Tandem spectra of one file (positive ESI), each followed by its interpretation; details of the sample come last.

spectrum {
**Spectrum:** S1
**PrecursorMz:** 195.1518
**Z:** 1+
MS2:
[136.075, 100] = C8H10NO+ (C3H9N lost)
[147.091, 61]
[162.054, 20]
[137.107, 19] = C8H13N2+ (C3H6O lost)
[148.097, 17]
[195.148, 17] = precursor
[118.065, 16] = C8H8N+ (C3H11NO lost)
[177.139, 15] = C11H17N2+ (H2O lost)
[97.075, 11] = C5H9N2+ (C6H10O lost)
[94.065, 10] = C6H8N+ (C5H11NO lost)
[135.092, 10]
[165.102, 10] = C9H13N2O+ (C2H6 lost)
[124.100, 10]
[123.092, 10] = C7H11N2+ (C4H8O lost)
}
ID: Composition C11H19N2O+; not identified further. RT 56 s.

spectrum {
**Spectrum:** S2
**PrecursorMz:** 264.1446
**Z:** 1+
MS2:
[205.097, 100] = C11H13N2O2+ (CH5N3 lost)
[163.049, 78] = C8H7N2O2+ (C4H11N3 lost)
[135.056, 27] = C7H7N2O+ (C5H11N3O lost)
[181.060, 26]
[142.032, 24]
[179.082, 23] = C9H11N2O2+ (C3H7N3 lost)
[161.070, 22] = C9H9N2O+ (C3H9N3O lost)
[136.110, 20] = C9H14N+ (C3H4N4O2 lost)
[264.141, 16]
[148.076, 16] = C9H10NO+ (C3H8N4O lost)
[108.044, 16] = C6H6NO+ (C6H12N4O lost)
[134.097, 16] = C9H12N+ (C3H6N4O2 lost)
[216.123, 15] = C11H14N5+ (CH4O2 lost)
[120.044, 15] = C7H6NO+ (C5H12N4O lost)
}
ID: Ion formula probably C12H18N5O2+. RT 56 s.

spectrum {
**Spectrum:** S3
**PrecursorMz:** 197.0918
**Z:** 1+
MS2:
[136.075, 100] = C8H10NO+ (CH3NO2 lost)
[118.065, 19] = C8H8N+ (CH5NO3 lost)
[162.054, 16] = C9H8NO2+ (H2O + NH3 lost)
[149.106, 10]
[87.044, 10] = C4H7O2+ (C5H6N2O lost)
[147.090, 9]
[108.079, 9] = C7H10N+ (C2H3NO3 lost)
[137.078, 7]
[154.086, 7] = C8H12NO2+ (HNCO lost)
[94.028, 7] = C5H4NO+ (C4H9NO2 lost)
[123.091, 7] = C7H11N2+ (C2H2O3 lost)
[80.050, 6] = C5H6N+ (C4H7NO3 lost)
[106.064, 6] = C7H8N+ (C2H5NO3 lost)
[137.106, 5]
}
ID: Ion C9H13N2O3+, likely [M+H]+ of C9H12N2O3; structure open. RT 57 s.

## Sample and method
Species: Solanum tuberosum
MS platform: maXis
Preparation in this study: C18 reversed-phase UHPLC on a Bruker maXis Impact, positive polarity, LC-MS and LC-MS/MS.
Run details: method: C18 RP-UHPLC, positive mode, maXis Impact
Title: Food potato 2018
